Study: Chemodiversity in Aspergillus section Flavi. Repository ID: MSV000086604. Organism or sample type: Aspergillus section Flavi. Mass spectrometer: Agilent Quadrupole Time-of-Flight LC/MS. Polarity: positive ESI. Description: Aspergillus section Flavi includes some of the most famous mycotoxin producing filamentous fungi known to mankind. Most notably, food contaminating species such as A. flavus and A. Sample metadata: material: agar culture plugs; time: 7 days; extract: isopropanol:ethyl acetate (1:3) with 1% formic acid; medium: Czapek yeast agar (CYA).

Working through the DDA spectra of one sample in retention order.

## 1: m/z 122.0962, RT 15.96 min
41.0377 179 C3H5+
42.0327 82 C2H4N+
51.0234 323 C4H3+
52.0179 83 C3H2N+
52.0300 96
53.0378 223 C4H5+
54.0333 83 C3H4N+
63.0223 101 C5H3+
64.0319 48
65.0377 282 C5H5+
66.0455 188
67.0405 166
67.0525 39
77.0384 999 C6H5+
78.0345 52 C5H4N+
79.0537 600 C6H7+
81.0688 177 C6H9+
82.0644 31
89.0374 68
92.0473 102
104.0477 45
106.0647 479 C7H8N+
106.0940 20
107.0721 96
120.0816 136
Annotation: Ion C8H12N+, likely [M+H]+ of C8H11N; structure open. Class: Pyridines and derivatives. Confidence 0.98.
Structure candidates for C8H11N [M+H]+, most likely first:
- 0.28 2,4,6-Trimethylpyridine, Cc1cc(C)nc(C)c1
- 0.06 2,3,6-trimethylpyridine, Cc1ccc(C)c(C)n1
- 0.04 2,3,5-Trimethylpyridine, Cc1cnc(C)c(C)c1
- 0.62 other

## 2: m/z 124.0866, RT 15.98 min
42.0333 999 C2H4N+
42.0664 31
43.0177 27
43.0283 43
55.0541 26
66.0335 76 C4H4N+
83.0601 718 C4H7N2+
83.0860 23
107.0601 31
109.0509 26
124.0871 838 C6H10N3+ (precursor)
Annotation: Composition C6H10N3+; not identified further. Confidence 1.00.

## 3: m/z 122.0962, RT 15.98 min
41.0376 138 C3H5+
42.0333 75 C2H4N+
53.0382 534 C4H5+
65.0381 80 C5H5+
66.0460 105
75.0231 41
77.0383 885 C6H5+
78.0460 48
79.0540 999 C6H7+
80.0574 42
89.0371 53
92.0495 86 C6H6N+
93.0575 73
94.0642 115 C6H8N+
105.0570 35
106.0639 301 C7H8N+
107.0727 82
120.0813 237
Annotation: Composition C8H12N+; not identified further. Class: Pyridines and derivatives. Confidence 1.00.

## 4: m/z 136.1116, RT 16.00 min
41.0385 105 C3H5+
65.0383 80 C5H5+
67.0549 117 C5H7+
77.0376 674 C6H5+
78.0342 327 C5H4N+
79.0537 663 C6H7+
80.0504 108
92.0479 429
92.0660 61
103.0531 185
105.0577 115
106.0655 339 C7H8N+
106.0837 51
106.1193 22
120.0811 999 C8H10N+
121.0869 571
Annotation: Composition C9H14N+; not identified further. Confidence 1.00.

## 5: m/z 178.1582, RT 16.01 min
42.0318 57
66.0538 135
91.0542 999 C7H7+
91.0817 53
91.1037 32
106.0659 339
120.0796 264 C8H10N+
120.0928 68
134.0954 907 C9H12N+
134.1399 20
Annotation: Ion C12H20N+, likely [M+H]+ of C12H19N; structure open. Confidence 0.94.

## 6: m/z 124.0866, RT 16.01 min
42.0336 999 C2H4N+
42.0667 22
43.0175 24
43.0285 35
43.0370 24
66.0337 35
68.0205 24
79.0420 25
83.0603 573 C4H7N2+
84.0430 21
107.0595 93 C6H7N2+
124.0869 739 C6H10N3+ (precursor)
Annotation: Composition C6H10N3+; not identified further. Confidence 1.00.

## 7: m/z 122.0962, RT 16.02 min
41.0382 48 C3H5+
65.0384 13 C5H5+
66.0454 9
77.0385 63 C6H5+
78.0452 18
79.0541 292 C6H7+
80.0479 7
81.0698 82 C6H9+
82.0649 9
93.0566 6
106.0649 128 C7H8N+
107.0730 117 C7H9N+•
120.0792 7
122.0965 999 C8H12N+ (precursor)
Annotation: Ion C8H12N+, likely [M+H]+ of C8H11N; structure open. Class: Pyridines and derivatives. Confidence 0.98.
Structure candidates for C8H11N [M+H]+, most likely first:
- 0.48 2,4,6-Trimethylpyridine, Cc1cc(C)nc(C)c1
- 0.06 2,3,6-trimethylpyridine, Cc1ccc(C)c(C)n1
- 0.46 other

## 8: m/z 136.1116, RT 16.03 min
41.0386 69 C3H5+
42.0335 240 C2H4N+
53.0374 156
63.0224 228 C5H3+
77.0386 999 C6H5+
77.0697 22
79.0545 143 C6H7+
91.0554 62
92.0486 179 C6H6N+
94.0633 112
106.0642 733 C7H8N+
106.1187 24
109.0078 46
120.0802 333 C8H10N+
121.0876 465 C8H11N+•
136.1123 31 C9H14N+ (precursor)
Annotation: Composition C9H14N+; not identified further. Confidence 1.00.
